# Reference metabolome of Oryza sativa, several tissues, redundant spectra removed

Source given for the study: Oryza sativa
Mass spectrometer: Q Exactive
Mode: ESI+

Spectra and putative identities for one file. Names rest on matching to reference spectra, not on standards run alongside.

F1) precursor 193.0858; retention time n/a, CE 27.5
strong (>30%): 161.0593 [C10H9O2+ (CH4O lost)] 133.0647 [C9H9O+ (C2H4O2 lost)] 105.0701 [C8H9+ (C3H4O3 lost)]
medium (5-30%): 193.0846 [C11H13O3+ precursor] 115.0542 [C9H7+ (C2H6O3 lost)] 143.0595 133.1008 91.0546 [C7H7+] 103.0544 [C8H7+ (C3H6O3 lost)] 146.9743
What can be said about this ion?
The ion is C11H13O3+. Confidence 1.00.

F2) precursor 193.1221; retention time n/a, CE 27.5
strong (>30%): 85.0289 [C4H5O2+] 161.0595 133.0647 [C9H9O+ (C3H8O lost)] 109.1014 [C8H13+ (C4H4O2 lost)] 105.0702 [C8H9+ (C4H8O2 lost)] 193.1222 [C12H17O2+ precursor] 95.0859 [C7H11+ (C5H6O2 lost)]
medium (5-30%): 175.1114 [C12H15O+ (H2O lost)] 93.0703 [C7H9+] 137.0960 [C9H13O+ (C3H4O lost)]
Identity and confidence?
The ion is C12H17O2+. Confidence 0.99.

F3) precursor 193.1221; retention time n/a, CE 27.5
strong (>30%): 121.1012 [C9H13+ (C3H4O2 lost)] 147.1167 [C11H15+ (CH2O2 lost)] 105.0701 [C8H9+ (C4H8O2 lost)]
medium (5-30%): 193.1221 [C12H17O2+ precursor] 161.0593 95.0859 [C7H11+ (C5H6O2 lost)] 133.0647 [C9H9O+ (C3H8O lost)] 137.1322 [C10H17+ (C2O2 lost)] 165.1270 [C11H17O+ (CO lost)] 57.0343 [C3H5O+]
What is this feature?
The ion is C12H17O2+. Confidence 0.99.

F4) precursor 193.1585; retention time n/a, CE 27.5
strong (>30%): 193.1585 [C13H21O+ precursor] 175.1479 [C13H19+ (H2O lost)] 133.1010 [C10H13+ (C3H8O lost)] 95.0859 [C7H11+ (C6H10O lost)] 119.0857 [C9H11+ (C4H10O lost)] 81.0704 [C6H9+] 93.0703 [C7H9+]
medium (5-30%): 105.0704 [C8H9+ (C5H12O lost)] 109.1013 [C8H13+ (C5H8O lost)] 147.1162 [C11H15+ (C2H6O lost)]
What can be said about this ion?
The ion is C13H21O+. Confidence 1.00.

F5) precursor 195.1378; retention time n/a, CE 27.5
strong (>30%): 135.1167 [C10H15+ (C2H4O2 lost)] 159.1166 [C12H15+ (2 H2O lost)] 121.1012 [C9H13+ (C3H6O2 lost)] 177.1271 [C12H17O+ (H2O lost)] 195.1381 [C12H19O2+ precursor]
medium (5-30%): 89.0602 105.0702 [C8H9+ (C4H10O2 lost)] 107.0858 [C8H11+ (C4H8O2 lost)] 93.0704 [C7H9+] 119.0858 [C9H11+ (C3H8O2 lost)]
Identity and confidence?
The ion is C12H19O2+. Likely class: Lactones. Confidence 1.00.

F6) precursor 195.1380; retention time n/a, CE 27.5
strong (>30%): 81.0706 [C6H9+] 93.0704 [C7H9+] 67.0551 [C5H7+] 135.1169 [C10H15+ (C2H4O2 lost)] 195.1377 [C12H19O2+ precursor] 133.1012 [C10H13+ (C2H6O2 lost)] 95.0860 [C7H11+] 79.0549 [C6H7+] 149.1326 [C11H17+ (CH2O2 lost)] 107.0860 [C8H11+ (C4H8O2 lost)]
Annotation?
The ion is C12H19O2+. Confidence 1.00.

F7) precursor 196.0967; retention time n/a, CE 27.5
strong (>30%): 137.0595 [C8H9O2+ (C2H5NO lost)]
medium (5-30%): 179.0699 [C10H11O3+ (NH3 lost)]
Best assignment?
The ion is C10H14NO3+. Confidence 1.00.

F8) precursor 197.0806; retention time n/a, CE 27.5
strong (>30%): 125.0597 [C7H9O2+ (C3H4O2 lost)] 153.0544 [C8H9O3+ (C2H4O lost)] 111.0442 [C6H7O2+ (C4H6O2 lost)] 93.0339 [C6H5O+]
medium (5-30%): 197.0805 [C10H13O4+ precursor] 155.9740 111.9846 150.9687 132.9582 173.9847
Identity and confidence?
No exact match. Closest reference: 2-Ethoxy-3-methoxybenzaldehyde, CCOc1c(C=O)cccc1OC ([M+H]+ 181.0859), shifted by +15.9949 (+O). Likely C10H12O4, observed as [M+H]+. Most simply an extra oxygen (hydroxylated or oxidized form), position undetermined. The formula is firmer than the structure.

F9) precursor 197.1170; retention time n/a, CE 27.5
strong (>30%): 179.1064 [C11H15O2+ (H2O lost)] 197.1170 [C11H17O3+ precursor] 107.0858 [C8H11+ (C3H6O3 lost)] 133.1012 [C10H13+ (CH2O2 + H2O lost)] 135.1168 [C10H15+ (CH2O3 lost)] 161.0959 [C11H13O+ (2 H2O lost)]
medium (5-30%): 93.0704 [C7H9+] 137.0596 [C8H9O2+ (C3H8O lost)] 105.0701 [C8H9+ (C3H8O3 lost)] 125.0598
Best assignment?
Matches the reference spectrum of Loliolide. Formula C11H16O3, ion [M+H]+, structure O=C1C=C2C(C)(C)CC(O)CC2(C)O1. Stereochemistry is not determined. Belongs to Benzofurans.

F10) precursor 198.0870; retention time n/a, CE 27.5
strong (>30%): 110.0714 [C5H8N3+ histidine immonium] 95.0607 [C5H7N2+] 156.0765 [C6H10N3O2+ (C2H2O lost)] 152.0815 [C7H10N3O+ (CH2O2 lost)]
medium (5-30%): 198.0892 [C8H12N3O3+ precursor] 154.1336 60.0816 139.0153 86.0969
weak (<5%): 180.0771 [C8H10N3O2+ (H2O lost)]
Best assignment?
N-Acetylhistidine, C8H11N3O3, [M+H]+, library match (level 2). SMILES CC(=O)NC(Cc1cnc[nH]1)C(=O)O A positional isomer or stereoisomer could give the same spectrum. (Organic acids and derivatives / Carboxylic acids and derivatives)

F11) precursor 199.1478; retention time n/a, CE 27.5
strong (>30%): 199.1479 [C15H19+ precursor] 143.0854 [C11H11+ (C4H8 lost)] 157.1010 [C12H13+ (C3H6 lost)]
medium (5-30%): 171.1165 [C13H15+ (C2H4 lost)] 156.0934 [C12H12+•] 158.1537 131.0854 [C10H11+ (C5H8 lost)] 170.1088 [C13H14+•] 142.0774 [C11H10+•] 184.1245 [C14H16+•]
What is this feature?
The ion is C15H19+. Confidence 1.00.

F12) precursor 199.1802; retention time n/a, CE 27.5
strong (>30%): 74.0971 [C4H12N+]
medium (5-30%): 100.0760 [C5H10NO+ (C6H13N lost)] 199.1802 [C11H23N2O+ precursor] 83.0860 [C6H11+] 72.0451 [C3H6NO+]
Annotation?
C11H23N2O+; most likely C11H22N2O as [M+H]+. No structure assigned. Likely class: Organic carbonic acids and derivatives. Confidence 0.96.
Candidates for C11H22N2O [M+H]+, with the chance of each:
  3-cyclohexyl-1,1-diethylurea, CCN(CC)C(=O)NC1CCCCC1, p=20%
  not listed, p=80%

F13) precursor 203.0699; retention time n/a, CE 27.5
strong (>30%): 55.0187 [C3H3O+] 203.0697 [C12H11O3+ precursor] 185.0595 [C12H9O2+ (H2O lost)] 172.0515 [C11H8O2+•]
medium (5-30%): 175.0753 [C11H11O2+ (CO lost)] 147.0804 [C10H11O+ (C2O2 lost)] 180.0443 91.0544 [C7H7+] 171.0435 [C11H7O2+ (CH4O lost)] 147.1164
Best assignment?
The ion is C12H11O3+. Confidence 0.91.
Candidates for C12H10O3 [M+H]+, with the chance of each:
  3-(7-methoxy-1-benzofuran-5-yl)prop-2-enal, COc1cc(C=CC=O)cc2ccoc12, p=36%
  not listed, p=64%

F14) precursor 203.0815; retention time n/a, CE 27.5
strong (>30%): 157.0759 [C10H9N2+ (CH2O2 lost)] 203.0814 [C11H11N2O2+ precursor]
medium (5-30%): 86.0970 130.0651 [C9H8N+ (C2H3NO2 lost)] 185.0705 [C11H9N2O+ (H2O lost)] 143.0339
What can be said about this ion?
The ion is C11H11N2O2+. Confidence 1.00.
Candidates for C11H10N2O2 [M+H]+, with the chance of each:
  Imino-tryptophan, N=C(Cc1c[nH]c2ccccc12)C(=O)O, p=11%
  not listed, p=89%

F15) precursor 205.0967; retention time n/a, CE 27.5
strong (>30%): 146.0597 [C9H8NO+ (C2H5NO lost)] 188.0701 [C11H10NO2+ (NH3 lost)]
medium (5-30%): 144.0804 [C10H10N+ (CH3NO2 lost)] 118.0650 [C8H8N+ (C3H5NO2 lost)] 159.0912 [C10H11N2+ (CH2O2 lost)] 132.0804 [C9H10N+ (C2H3NO2 lost)] 170.0592 [C11H8NO+ (H2O + NH3 lost)]
Annotation?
[M+H]+, C11H12N2O2, NC(Cc1c[nH]c2ccccc12)C(=O)O, Tryptophan [level 2] The isomer O=C(O)CNCc1c[nH]c2ccccc12 fits about as well.

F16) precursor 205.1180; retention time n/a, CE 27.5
strong (>30%): 141.1020 [C7H13N2O+ (CH2O2 + H2O lost)] 82.0657 [C5H8N+] 128.0705 [C6H10NO2+ (C2H7NO2 lost)] 187.1073 [C8H15N2O3+ (H2O lost)] 142.0861 [C7H12NO2+ (CH5NO2 lost)] 84.0813 [C5H10N+]
medium (5-30%): 170.0808 [C8H12NO3+ (H2O + NH3 lost)] 124.0756 [C7H10NO+ (CH7NO3 lost)] 74.0243 [C2H4NO2+] 130.0861 [C6H12NO2+ (C2H5NO2 lost)]
Which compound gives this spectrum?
C8H17N2O4+; most likely C8H16N2O4 as [M+H]+. No structure assigned. Likely class: Carboxylic acids and derivatives. Confidence 0.97.
Candidates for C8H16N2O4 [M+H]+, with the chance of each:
  N6-Acetyl-5S-hydroxy-lysine, CC(=O)NCC(O)CCC(N)C(=O)O, p=33%
  not listed, p=67%

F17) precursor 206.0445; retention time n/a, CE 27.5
strong (>30%): 160.0390 [C9H6NO2+ (CH2O2 lost)]
medium (5-30%): 206.0444 [C10H8NO4+ precursor] 178.0495 [C9H8NO3+ (CO lost)] 162.0546 [C9H8NO2+ (CO2 lost)] 142.0346 132.0444 [C8H6NO+ (C2H2O3 lost)]
weak (<5%): 188.0339 [C10H6NO3+ (H2O lost)]
Annotation?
C10H8NO4+; most likely C10H7NO4 as [M+H]+. No structure assigned. Confidence 0.82.

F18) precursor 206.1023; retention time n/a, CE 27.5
strong (>30%): 146.0812 [C6H12NO3+ (C2H4O2 lost)] 188.0917 [C8H14NO4+ (H2O lost)] 142.0865 [C7H12NO2+ (CH2O2 + H2O lost)] 206.1027 [C8H16NO5+ precursor] 160.0426 142.1227 123.0442 [C7H7O2+ (CH9NO3 lost)] 170.0809 [C8H12NO3+ (2 H2O lost)] 160.0968 [C7H14NO3+ (CH2O2 lost)] 124.0759 [C7H10NO+ (CH6O4 lost)]
What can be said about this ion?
C8H16NO5+; most likely C8H15NO5 as [M+H]+. No structure assigned. Confidence 0.94.

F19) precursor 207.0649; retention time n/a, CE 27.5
strong (>30%): 119.0492 [C8H7O+ (C3H4O3 lost)] 175.0388 [C10H7O3+ (CH4O lost)] 147.0439 [C9H7O2+ coumaroyl acylium] 207.0650 [C11H11O4+ precursor] 91.0547 [C7H7+ benzyl/tropylium]
medium (5-30%): 192.0421 [C10H8O4+•] 179.0695 [C10H11O3+ (CO lost)] 157.0400
weak (<5%): 165.9648 164.0464
Annotation?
Level 2: Sinapic acid | C11H12O5 | [M+H-H2O]+ | COc1cc(C=CC(=O)O)cc(OC)c1O Stereochemistry is not determined.

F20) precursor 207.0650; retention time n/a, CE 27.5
strong (>30%): 119.0492 [C8H7O+ (C3H4O3 lost)] 175.0388 [C10H7O3+ (CH4O lost)] 147.0439 [C9H7O2+ coumaroyl acylium] 91.0547 [C7H7+ benzyl/tropylium] 207.0650 [C11H11O4+ precursor]
medium (5-30%): 179.0699 [C10H11O3+ (CO lost)] 157.0394 192.0414 164.0467
weak (<5%): 132.0204
Best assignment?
C11H12O5, seen as [M+H-H2O]+. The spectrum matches Sinapic acid, COc1cc(C=CC(=O)O)cc(OC)c1O (MSI level 2). A positional isomer or stereoisomer could give the same spectrum.

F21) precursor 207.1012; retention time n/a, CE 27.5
strong (>30%): 161.0592 [C10H9O2+ (C2H6O lost)] 119.0490 [C8H7O+ (C4H8O2 lost)] 147.0436 [C9H7O2+ (C3H8O lost)] 123.0439 [C7H7O2+ (C5H8O lost)] 175.0385 161.0956 [C11H13O+ (CH2O2 lost)] 189.0903 [C12H13O2+ (H2O lost)] 91.0545 [C7H7+] 189.0662 207.1007 [C12H15O3+ precursor]
What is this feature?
The ion is C12H15O3+. Confidence 1.00.
Candidates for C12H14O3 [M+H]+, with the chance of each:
  ethyl P-methoxycinnamate, CCOC(=O)C=Cc1ccc(OC)cc1, p=14%
  not listed, p=86%

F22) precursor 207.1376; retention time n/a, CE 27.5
strong (>30%): 95.0859 [C7H11+] 123.0804 [C8H11O+ (C5H8O lost)] 149.0958 [C10H13O+ (C3H6O lost)]
medium (5-30%): 207.1374 [C13H19O2+ precursor] 189.1270 [C13H17O+ (H2O lost)] 119.0855 [C9H11+ (C4H8O2 lost)] 107.0857 [C8H11+] 161.1321 [C12H17+ (CH2O2 lost)] 67.0549 [C5H7+] 147.1164 [C11H15+ (C2H4O2 lost)]
Which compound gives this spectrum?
The ion is C13H19O2+. Confidence 1.00.
Candidates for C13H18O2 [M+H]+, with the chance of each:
  4-Oxo-b-ionone, CC(=O)C=CC1=C(C)C(=O)CCC1(C)C, p=8%
  3,5,5-trimethyl-4-[(E)-3-oxobut-1-enyl]cyclohex-2-en-1-one, CC(=O)C=CC1C(C)=CC(=O)CC1(C)C, p=5%
  not listed, p=87%

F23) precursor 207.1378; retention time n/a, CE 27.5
strong (>30%): 95.0859 [C7H11+] 123.0804 [C8H11O+ (C5H8O lost)] 119.0492 [C8H7O+ (C5H12O lost)] 147.0439 149.0959 [C10H13O+ (C3H6O lost)] 175.0388
medium (5-30%): 91.0546 [C7H7+] 207.1373 [C13H19O2+ precursor] 119.0856 [C9H11+ (C4H8O2 lost)] 189.1272 [C13H17O+ (H2O lost)]
Annotation?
The ion is C13H19O2+. Confidence 0.92.

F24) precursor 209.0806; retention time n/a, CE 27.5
strong (>30%): 177.0545 [C10H9O3+ feruloyl acylium] 55.0187 [C3H3O+] 209.0806 [C11H13O4+ precursor] 149.0596 [C9H9O2+ (C2H4O2 lost)] 121.0649 [C8H9O+ (C3H4O3 lost)] 191.0703 [C11H11O3+ (H2O lost)] 145.0284 [C9H5O2+ (C2H8O2 lost)]
medium (5-30%): 103.0546 [C8H7+] 131.0494 [C9H7O+ (C2H6O3 lost)] 93.0704 [C7H9+]
Which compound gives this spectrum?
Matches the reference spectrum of Sinapaldehyde. Formula C11H12O4, ion [M+H]+, structure Oc1c(OC)cc(C=CC=O)cc1OC. Belongs to Benzenoids > Phenols.

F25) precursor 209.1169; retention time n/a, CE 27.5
strong (>30%): 149.0594 [C9H9O2+ (C3H8O lost)] 121.0647 [C8H9O+ (C4H8O2 lost)] 177.0543 209.1166 [C12H17O3+ precursor] 106.0415 [C7H6O+•] 69.0341 [C4H5O+] 109.0649 [C7H9O+]
medium (5-30%): 91.0546 [C7H7+] 93.0702 [C7H9+] 153.0909 [C9H13O2+ (C3H4O lost)]
Identity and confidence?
The ion is C12H17O3+. Confidence 0.99.

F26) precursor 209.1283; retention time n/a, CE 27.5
strong (>30%): 150.0548 [C8H8NO2+ (C3H9N lost)] 152.0704 [C8H10NO2+ (C3H7N lost)] 164.0703 [C9H10NO2+ (C2H7N lost)]
medium (5-30%): 122.0601 [C7H8NO+ (C4H9NO lost)] 110.0603 [C6H8NO+ (C5H9NO lost)] 209.1283 [C11H17N2O2+ precursor] 106.0290 [C6H4NO+] 146.0599 [C9H8NO+ (C2H9NO lost)] 167.9637 192.0656
Which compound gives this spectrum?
The ion is C11H17N2O2+. Confidence 0.92.

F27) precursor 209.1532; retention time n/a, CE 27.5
strong (>30%): 83.0497 [C5H7O+] 167.1427 [C11H19O+ (C2H2O lost)] 55.0551 [C4H7+] 151.1115 [C10H15O+ (C3H6O lost)] 83.0860 [C6H11+] 133.1011 [C10H13+ (C3H8O2 lost)] 109.1013 [C8H13+] 209.1528 [C13H21O2+ precursor] 107.0857 [C8H11+] 109.0650 [C7H9O+]
Best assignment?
The ion is C13H21O2+. Confidence 1.00.

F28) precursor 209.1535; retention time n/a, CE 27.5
strong (>30%): 151.1116 [C10H15O+ (C3H6O lost)] 191.1427 [C13H19O+ (H2O lost)]
medium (5-30%): 177.0544 145.0283 107.0858 [C8H11+] 209.1530 [C13H21O2+ precursor] 149.0595 121.0649 [C8H9O+ (C5H12O lost)] 109.1014 [C8H13+] 121.1012 [C9H13+ (C4H8O2 lost)]
What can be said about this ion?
The ion is C13H21O2+. Confidence 1.00.

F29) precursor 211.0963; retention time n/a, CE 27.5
strong (>30%): 91.0547 [C7H7+]
medium (5-30%): 193.0856 [C11H13O3+ (H2O lost)]
What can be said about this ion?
C11H15O4+; most likely C11H14O4 as [M+H]+. No structure assigned. Confidence 0.98.
Candidates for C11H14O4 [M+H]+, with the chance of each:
  1-O-(Phenylacetyl)glycerol, O=C(Cc1ccccc1)OCC(O)CO, p=21%
  not listed, p=79%

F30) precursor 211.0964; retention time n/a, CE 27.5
strong (>30%): 167.0700 [C9H11O3+ (C2H4O lost)] 149.0596 [C9H9O2+ (C2H6O2 lost)] 181.0856 [C10H13O3+ (CH2O lost)]
medium (5-30%): 121.0649 [C8H9O+ (C3H6O3 lost)] 72.0815 93.0700 [C7H9+] 91.0547 [C7H7+] 166.0627
weak (<5%): 161.0597 [C10H9O2+ (CH6O2 lost)] 151.0389 [C8H7O3+ (C3H8O lost)]
Which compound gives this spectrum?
The ion is C11H15O4+. Confidence 1.00.

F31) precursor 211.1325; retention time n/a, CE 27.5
strong (>30%): 109.0650 [C7H9O+] 83.0497 [C5H7O+] 193.1220 [C12H17O2+ (H2O lost)] 127.0753 [C7H11O2+ (C5H8O lost)] 97.0651 [C6H9O+] 211.1322 [C12H19O3+ precursor] 179.0700 85.0652 [C5H9O+] 81.0704 [C6H9+] 69.0342 [C4H5O+]
Annotation?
C12H19O3+; most likely C12H18O3 as [M+H]+. No structure assigned. Confidence 0.74.

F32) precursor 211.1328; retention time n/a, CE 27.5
strong (>30%): 81.0341 [C5H5O+] 193.1222 [C12H17O2+ (H2O lost)] 83.0497 [C5H7O+] 83.0861 [C6H11+] 95.0496 [C6H7O+] 81.0705 [C6H9+]
medium (5-30%): 91.0547 [C7H7+] 211.1323 [C12H19O3+ precursor] 79.0549 [C6H7+] 55.0551 [C4H7+]
What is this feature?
The ion is C12H19O3+. Confidence 1.00.
Candidates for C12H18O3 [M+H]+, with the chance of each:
  2-furan-octanoic acid, O=C(O)CCCCCCCc1ccco1, p=47%
  not listed, p=53%

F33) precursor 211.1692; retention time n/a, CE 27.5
strong (>30%): 109.1015 [C8H13+] 135.1168 [C10H15+ (C3H8O2 lost)] 95.0860 [C7H11+]
medium (5-30%): 179.0701 175.1481 [C13H19+ (2 H2O lost)] 107.0858 [C8H11+] 133.1010 [C10H13+ (C3H10O2 lost)] 81.0705 [C6H9+] 137.0960 [C9H13O+ (C4H10O lost)] 119.0855
What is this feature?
The ion is C13H23O2+. Confidence 1.00.

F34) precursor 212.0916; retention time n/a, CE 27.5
strong (>30%): 194.0809 [C10H12NO3+ (H2O lost)] 212.0906 [C10H14NO4+ precursor]
medium (5-30%): 147.9657 166.0854 [C9H12NO2+ (CH2O2 lost)] 134.0602 [C8H8NO+ (C2H6O3 lost)] 195.0768 162.0547 [C9H8NO2+ (CH6O2 lost)] 136.0756 [C8H10NO+ (C2H4O3 lost)] 88.9528 152.0709 [C8H10NO2+ (C2H4O2 lost)]
Identity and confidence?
The ion is C10H14NO4+. Confidence 0.99.

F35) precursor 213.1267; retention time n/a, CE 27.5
strong (>30%): 213.1270 [C15H17O+ precursor] 143.0854 [C11H11+ (C4H6O lost)]
medium (5-30%): 97.0652 [C6H9O+] 157.1005 [C12H13+ (C3H4O lost)] 169.1009 [C13H13+ (C2H4O lost)] 129.0698 [C10H9+ (C5H8O lost)] 171.1168 [C13H15+ (C2H2O lost)] 88.0762 171.0800 [C12H11O+ (C3H6 lost)] 121.0647 [C8H9O+ (C7H8 lost)]
Identity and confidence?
The ion is C15H17O+. Confidence 1.00.

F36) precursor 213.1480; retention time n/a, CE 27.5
strong (>30%): 81.0704 [C6H9+] 67.0549 [C5H7+] 93.0702 [C7H9+] 149.1320 [C11H17+ (CH2O2 + H2O lost)] 107.0857 [C8H11+]
medium (5-30%): 79.0548 [C6H7+] 95.0858 [C7H11+] 159.1165 [C12H15+ (3 H2O lost)] 69.0705 [C5H9+] 135.1166 [C10H15+ (C2H6O3 lost)]
Identity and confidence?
The ion is C12H21O3+. Confidence 1.00.
Candidates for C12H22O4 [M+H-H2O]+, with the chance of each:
  Dodecanedioic acid, O=C(O)CCCCCCCCCCC(=O)O, p=13%
  not listed, p=87%

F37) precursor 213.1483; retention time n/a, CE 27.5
strong (>30%): 81.0705 [C6H9+] 67.0550 [C5H7+] 93.0703 [C7H9+] 149.1322 [C11H17+ (CH2O2 + H2O lost)] 107.0857 [C8H11+] 69.0705 [C5H9+] 79.0549 [C6H7+] 95.0860 [C7H11+]
medium (5-30%): 83.0861 [C6H11+] 88.0763
What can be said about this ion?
The ion is C12H21O3+. Confidence 1.00.
Candidates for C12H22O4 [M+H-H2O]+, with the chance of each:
  Dodecanedioic acid, O=C(O)CCCCCCCCCCC(=O)O, p=13%
  not listed, p=87%

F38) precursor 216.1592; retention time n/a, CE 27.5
strong (>30%): 62.0608 [C2H8NO+] 109.1013 [C8H13+]
medium (5-30%): 198.1483 [C11H20NO2+ (H2O lost)] 67.0549 [C5H7+] 199.1324 [C11H19O3+ (NH3 lost)] 216.1581 [C11H22NO3+ precursor] 139.0175 121.0074
weak (<5%): 81.0703 [C6H9+] 60.0452 [C2H6NO+]
Best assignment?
C11H22NO3+; most likely C11H21NO3 as [M+H]+. No structure assigned. Likely class: Organonitrogen compounds. Confidence 0.97.
Candidates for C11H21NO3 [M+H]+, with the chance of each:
  O=CCCCCCCCC(=O)NCCO (in silico), p=11%
  CC(=O)CCCCCCC(=O)NCCO (in silico), p=7%
  not listed, p=82%
